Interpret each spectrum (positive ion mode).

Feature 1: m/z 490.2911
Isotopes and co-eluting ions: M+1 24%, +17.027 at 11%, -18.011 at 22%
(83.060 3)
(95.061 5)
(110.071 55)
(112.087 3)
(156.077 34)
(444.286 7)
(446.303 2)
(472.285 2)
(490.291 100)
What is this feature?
Level 3: related to the [M+H]+ ion of His-bMCA, CC(CCC(=O)NC(Cc1c[nH]cn1)C(=O)O)C1CCC2C3C(O)C(O)C4CC(O)CCC4(C)C3CCC12C, with -C4H8 (-56.0626 Da). Formula C26H39N3O6, [M+H]+. The formula is firmer than the structure. RT 516 s. Collision energy 32.
Assigned peaks: 83.060 C4H7N2+ | 95.061 C5H7N2+ | 110.071 C5H8N3+ | 156.077 C6H10N3O2+ | 444.286 C25H38N3O4+ (loss of CH2O2) | 490.291 C26H40N3O6+ (precursor)

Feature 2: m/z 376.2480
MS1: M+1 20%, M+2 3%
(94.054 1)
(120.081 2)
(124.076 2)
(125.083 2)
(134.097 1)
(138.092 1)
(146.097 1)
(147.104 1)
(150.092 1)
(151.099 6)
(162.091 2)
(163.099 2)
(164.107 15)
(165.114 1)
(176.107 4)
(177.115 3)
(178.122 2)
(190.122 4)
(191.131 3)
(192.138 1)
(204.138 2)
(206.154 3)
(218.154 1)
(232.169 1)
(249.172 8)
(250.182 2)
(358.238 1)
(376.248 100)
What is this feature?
The ion is C22H34NO4+. Confidence 1.00. RT 517 s. Collision energy 32.
Assigned peaks: 120.081 C8H10N+ | 124.076 C7H10NO+ | 134.097 C9H12N+ | 138.092 C8H12NO+ | 150.092 C9H12NO+ | 151.099 C9H13NO+• | 162.091 C10H12NO+ | 163.099 C10H13NO+• | 164.107 C10H14NO+ | 176.107 C11H14NO+ | 178.122 C11H16NO+ (loss of C11H18O3) | 190.122 C12H16NO+ (loss of C10H18O3) | 191.131 C12H17NO+• | 192.138 C12H18NO+ (loss of C10H16O3) | 204.138 C13H18NO+ (loss of C9H16O3) | 206.154 C13H20NO+ (loss of C9H14O3) | 218.154 C14H20NO+ (loss of C8H14O3) | 249.172 C15H23NO2+• | 358.238 C22H32NO3+ (loss of H2O) | 376.248 C22H34NO4+ (precursor)

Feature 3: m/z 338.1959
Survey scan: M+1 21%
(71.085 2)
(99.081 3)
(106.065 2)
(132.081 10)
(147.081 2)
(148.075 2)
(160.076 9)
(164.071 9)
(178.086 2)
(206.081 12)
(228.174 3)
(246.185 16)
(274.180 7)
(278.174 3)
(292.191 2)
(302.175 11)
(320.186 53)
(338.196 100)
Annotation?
C18H28NO5+; most likely C18H27NO5 as [M+H]+. No structure assigned. Confidence 0.73. RT 517 s. Collision energy 32.
Assigned peaks: 99.081 C6H11O+ | 132.081 C9H10N+ | 160.076 C10H10NO+ (loss of C8H18O4) | 164.071 C9H10NO2+ (loss of C9H18O3) | 206.081 C11H12NO3+ (loss of C7H16O2) | 246.185 C16H24NO+ (loss of C2H4O4) | 274.180 C17H24NO2+ (loss of CH2O2 + H2O) | 292.191 C17H26NO3+ (loss of CH2O2) | 302.175 C18H24NO3+ (loss of 2 H2O) | 320.186 C18H26NO4+ (loss of H2O) | 338.196 C18H28NO5+ (precursor)

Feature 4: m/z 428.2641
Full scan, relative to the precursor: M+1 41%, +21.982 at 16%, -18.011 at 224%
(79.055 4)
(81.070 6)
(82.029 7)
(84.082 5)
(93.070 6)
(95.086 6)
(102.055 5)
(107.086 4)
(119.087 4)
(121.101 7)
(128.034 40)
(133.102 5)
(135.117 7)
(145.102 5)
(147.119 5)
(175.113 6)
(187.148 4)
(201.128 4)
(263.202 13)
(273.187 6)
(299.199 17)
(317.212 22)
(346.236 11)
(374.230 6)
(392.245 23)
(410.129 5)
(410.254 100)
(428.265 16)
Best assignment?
The ion is C22H38NO7+. Confidence 0.98. RT 517 s. Collision energy 32.
Assigned peaks: 79.055 C6H7+ | 81.070 C6H9+ | 82.029 C4H4NO+ | 84.082 C5H10N+ | 93.070 C7H9+ | 95.086 C7H11+ | 102.055 C4H8NO2+ | 107.086 C8H11+ | 121.101 C9H13+ | 128.034 C5H6NO3+ | 135.117 C10H15+ | 175.113 C12H15O+ | 187.148 C14H19+ | 201.128 C14H17O+ | 317.212 C20H29O3+ (loss of C2H9NO4) | 410.254 C22H36NO6+ (loss of H2O) | 428.265 C22H38NO7+ (precursor)

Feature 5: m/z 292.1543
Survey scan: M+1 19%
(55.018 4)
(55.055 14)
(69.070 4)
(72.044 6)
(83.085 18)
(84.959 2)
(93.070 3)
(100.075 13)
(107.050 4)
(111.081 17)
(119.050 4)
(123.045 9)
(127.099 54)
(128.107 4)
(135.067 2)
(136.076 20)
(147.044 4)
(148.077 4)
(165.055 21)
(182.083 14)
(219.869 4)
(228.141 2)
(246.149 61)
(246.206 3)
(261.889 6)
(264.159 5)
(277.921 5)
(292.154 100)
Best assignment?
The ion is C16H22NO4+. Class: Carboxylic acids and derivatives. Confidence 0.97. RT 517 s. Collision energy 32.
Assigned peaks: 55.018 C3H3O+ | 55.055 C4H7+ | 69.070 C5H9+ | 72.044 C3H6NO+ | 83.085 C6H11+ | 93.070 C7H9+ (loss of C9H13NO4) | 100.075 C5H10NO+ (loss of C11H12O3) | 107.050 C7H7O+ (loss of C9H15NO3) | 111.081 C7H11O+ (loss of C9H11NO3) | 119.050 C8H7O+ (loss of C8H15NO3) | 123.045 C7H7O2+ (loss of C9H15NO2) | 128.107 C7H14NO+ (loss of C9H8O3) | 136.076 C8H10NO+ (loss of C8H12O3) | 147.044 C9H7O2+ (loss of C7H15NO2) | 148.077 C9H10NO+ (loss of C7H12O3) | 165.055 C9H9O3+ (loss of C7H13NO) | 246.149 C15H20NO2+ (loss of CH2O2) | 264.159 C15H22NO3+ (loss of CO) | 292.154 C16H22NO4+ (precursor)

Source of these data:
Organism: Homo sapiens
Acquired on: Thermo Q Exactive HF-X Orbitrap
This injection: birth outcome: Live birth; material: seminal plasma; clinical group: normal semen quality; chromatography: Reversed phase; Acquity UPLC HSS T3 C18 (100 x 2.1mm, 1.8um); seminal quality: NSQ
Project: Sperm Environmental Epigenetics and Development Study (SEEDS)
